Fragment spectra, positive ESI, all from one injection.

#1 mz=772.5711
86.0965 4 C5H12N+
104.1068 90 C5H14NO+
105.1102 4
132.1016 28 C6H14NO2+
133.1051 2
178.1072 5 C7H16NO4+
184.0729 17
185.0763 2
494.3487 2
772.5690 100 C46H78NO8+ precursor
Call: Best ion formula, uncertain: C46H78NO8+. Elutes at 1224 s.

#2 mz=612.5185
83.0855 6 C6H11+
85.0283 72 C4H5O2+
95.0853 8 C7H11+
97.1006 5 C7H13+
99.0438 35 C5H7O2+
144.1014 6
177.1628 6 C13H21+
257.2469 5 C16H33O2+
297.2065 7 C17H29O4+
612.5169 100 C36H70NO6+ precursor
Call: Precursor ion composition C36H70NO6+; no structure assigned. Elutes at 1224 s.

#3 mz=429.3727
135.0797 4
137.0967 6 C9H13O+
149.0954 11 C10H13O+
163.1106 10
165.0907 100 C10H13O2+
166.0940 11
177.0912 11 C11H13O2+
179.1043 3
191.1066 18 C12H15O2+
205.1220 7 C13H17O2+
429.3713 67 C29H49O2+ precursor
Call: Ion formula C29H49O2+; adduct and structure open. Elutes at 1226 s.

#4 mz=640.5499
69.0706 2
81.0698 4 C6H9+
83.0859 3
85.0285 80 C4H5O2+
85.1014 2
86.0321 4
95.0856 9 C7H11+
97.1011 7 C7H13+
99.0442 22 C5H7O2+
107.0859 2
109.1013 5 C8H13+
111.1174 3
121.1016 3
123.1170 2
135.1170 3
144.1023 8
151.1481 2
165.1636 2
177.1633 8 C13H21+
193.1575 2
195.1739 6 C13H23O+
285.2777 4 C18H37O2+
295.1905 3
297.2063 12 C17H29O4+
298.2088 2
356.2792 2
638.5347 21
640.5499 100 C38H74NO6+ precursor
Call: Precursor ion composition C38H74NO6+; no structure assigned. Elutes at 1244 s.

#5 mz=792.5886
86.0965 4 C5H12N+
124.9997 4
184.0729 100
185.0762 6
792.5876 22 C46H83NO7P+ precursor
Call: Level 3: PC O-38:6 | C46H82NO7P | [M+H]+. Elutes at 1217 s.

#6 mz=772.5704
86.0965 5 C5H12N+
104.1069 96 C5H14NO+
105.1098 5
132.1016 28 C6H14NO2+
178.1062 6
184.0728 19
185.0757 2
494.3460 3
772.5688 100 C46H78NO8+ precursor
Call: Best ion formula, uncertain: C46H78NO8+. Elutes at 1223 s.

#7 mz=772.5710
86.0967 3
104.1071 91 C5H14NO+
105.1105 4
132.1018 29 C6H14NO2+
178.1073 6 C7H16NO4+
184.0733 3
444.3319 2
772.5721 100 C46H78NO8+ precursor
Call: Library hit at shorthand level: DGCC 36:6 | C46H77NO8 | [M+H]+. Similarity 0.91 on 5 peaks. Elutes at 1233 s.

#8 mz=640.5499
81.0699 7 C6H9+
83.0859 5 C6H11+
85.0287 96 C4H5O2+
85.1013 4 C6H13+
86.0321 4
93.0700 2
95.0856 13 C7H11+
97.1018 6 C7H13+
99.0441 32 C5H7O2+
107.0864 2
109.1017 8 C8H13+
111.0815 2
121.1015 4 C9H13+
135.1165 2
144.1014 10
151.1481 4 C11H19+
158.1168 2
165.1635 3
175.1496 2
177.1634 9 C13H21+
193.1588 3
195.1751 6 C13H23O+
285.2792 4 C18H37O2+
295.1911 5 C17H27O4+
297.2062 11 C17H29O4+
356.2804 2
638.5337 35
640.5496 100 C38H74NO6+ precursor
Call: The ion is best explained as C38H74NO6+. Elutes at 1241 s.

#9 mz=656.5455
81.0700 5 C6H9+
83.0859 5 C6H11+
85.0285 60 C4H5O2+
86.0322 3
95.0860 20 C7H11+
97.1012 3 C7H13+
109.1014 9 C8H13+
111.1167 2
144.0800 2
144.1020 11 C7H14NO2+
145.0496 17 C6H9O4+
146.0533 2
151.1481 19 C11H19+
152.1517 2
169.1592 11 C11H21O+
204.1233 8 C9H18NO4+
236.1501 4 C10H22NO5+
372.2744 3 C20H38NO5+
444.3334 2
654.5283 4
656.5453 100 C38H74NO7+ precursor
Call: [M+H]+ of DGTS 28:0, C38H73NO7 (rule-based lipid annotation). Only the total of carbons and double bonds is known. Elutes at 1229 s.

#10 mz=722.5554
86.0971 4
104.1071 100 C5H14NO+
105.1104 5
132.1020 35 C6H14NO2+
133.1050 2
178.1075 7 C7H16NO4+
460.4003 17 C26H54NO5+
461.4037 5
720.5760 3
722.5554 100 C42H76NO8+ precursor
Call: Likely formula C42H75NO8 ([M+H]+, ion C42H76NO8+). Elutes at 1237 s.

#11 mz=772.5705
86.0968 3
104.1072 93 C5H14NO+
105.1105 5
132.1020 32 C6H14NO2+
133.1047 2
178.1076 5 C7H16NO4+
184.0735 3
772.5716 100 C46H78NO8+ precursor
Call: Best ion formula, uncertain: C46H78NO8+. Elutes at 1232 s.

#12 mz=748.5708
85.0284 2
86.0965 4 C5H12N+
104.1071 100 C5H14NO+
105.1107 5
132.1019 32 C6H14NO2+
133.1041 3
178.1078 6 C7H16NO4+
184.0732 13
460.3998 6 C26H54NO5+
746.5563 14
748.5712 94 C44H78NO8+ precursor
Call: Best ion formula, uncertain: C44H78NO8+. Elutes at 1235 s.

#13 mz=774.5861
86.0966 4
104.1069 100 C5H14NO+
105.1106 5
132.1017 33 C6H14NO2+
133.1045 2
178.1072 6 C7H16NO4+
772.5709 27
774.5865 90 C46H80NO8+ precursor
Call: Best ion formula, uncertain: C46H80NO8+. Elutes at 1244 s.

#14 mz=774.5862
86.0964 3
104.1070 100 C5H14NO+
105.1104 6
132.1019 32 C6H14NO2+
178.1071 6 C7H16NO4+
772.5701 23
774.5861 98 C46H80NO8+ precursor
Call: Best ion formula, uncertain: C46H80NO8+. Elutes at 1246 s.

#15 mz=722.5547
86.0967 3
104.1071 100 C5H14NO+
105.1105 5
132.1020 31 C6H14NO2+
133.1042 3
178.1077 6 C7H16NO4+
460.3998 22 C26H54NO5+
461.4029 6
722.5556 93 C42H76NO8+ precursor
Call: Likely formula C42H75NO8 ([M+H]+, ion C42H76NO8+). Elutes at 1235 s.

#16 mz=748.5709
86.0966 5 C5H12N+
104.1072 100 C5H14NO+
105.1103 6
132.1019 39 C6H14NO2+
133.1046 3
178.1076 8 C7H16NO4+
184.0736 3
460.3998 2
492.3336 2
746.5585 2
748.5717 94 C44H78NO8+ precursor
Call: Best ion formula, uncertain: C44H78NO8+. Elutes at 1238 s.

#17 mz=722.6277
85.0282 5 C4H5O2+
104.1071 31
132.1014 10
144.1007 5
162.1126 5 C7H16NO3+
178.1063 2
460.3987 80 C26H54NO5+
461.4009 23
462.4059 3
720.5388 23
722.6253 100 C44H84NO6+ precursor
Call: Precursor ion composition C44H84NO6+; no structure assigned. Elutes at 1219 s.

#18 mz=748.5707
86.0964 3
104.1070 96 C5H14NO+
105.1105 4
132.1018 30 C6H14NO2+
178.1074 7 C7H16NO4+
184.0730 6
460.4007 3
746.5565 6
748.5709 100 C44H78NO8+ precursor
Call: Best ion formula, uncertain: C44H78NO8+. Elutes at 1236 s.

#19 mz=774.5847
86.0967 3
104.1071 100 C5H14NO+
105.1104 5
132.1020 32 C6H14NO2+
133.1048 2
178.1077 5 C7H16NO4+
772.5722 47
774.5869 65 C46H80NO8+ precursor
Call: Best ion formula, uncertain: C46H80NO8+. Elutes at 1241 s.

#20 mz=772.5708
86.0965 4
104.1068 100 C5H14NO+
105.1102 5
132.1016 32 C6H14NO2+
133.1050 3
178.1075 5 C7H16NO4+
184.0728 19
185.0747 3
772.5688 95 C46H78NO8+ precursor
Call: Best ion formula, uncertain: C46H78NO8+. Elutes at 1226 s.

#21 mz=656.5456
81.0700 7 C6H9+
83.0862 5 C6H11+
85.0287 66 C4H5O2+
86.0324 3
95.0860 20 C7H11+
109.1016 10 C8H13+
144.0804 2
144.1016 13 C7H14NO2+
145.0497 17 C6H9O4+
151.1484 23 C11H19+
152.1515 2
169.1596 14 C11H21O+
204.1239 6 C9H18NO4+
236.1493 3 C10H22NO5+
372.2724 3
654.5344 10
656.5450 100 C38H74NO7+ precursor
Call: Lipid: DGTS 28:0 (C38H73NO7, [M+H]+). Only the total of carbons and double bonds is known. Elutes at 1231 s.

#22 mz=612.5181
81.0703 3 C6H9+
83.0853 4 C6H11+
85.0285 80 C4H5O2+
95.0853 6 C7H11+
97.1008 6 C7H13+
99.0441 35 C5H7O2+
135.1166 4 C10H15+
144.1005 5
177.1627 6
195.1738 6 C13H23O+
297.2056 11 C17H29O4+
612.5172 100 C36H70NO6+ precursor
Call: Formula only (level 4): ion C36H70NO6+; adduct uncertain. Elutes at 1223 s.

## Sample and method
Organism or sample type: Orbicella faveolata
Instrument: impact II
Preparation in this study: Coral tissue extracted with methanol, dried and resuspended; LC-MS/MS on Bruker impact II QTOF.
Sample: time: Winter; material: coral tissue extract; treatment: amoxicillin; setting: ECA; health: healthy (SCTLD absent)
Study: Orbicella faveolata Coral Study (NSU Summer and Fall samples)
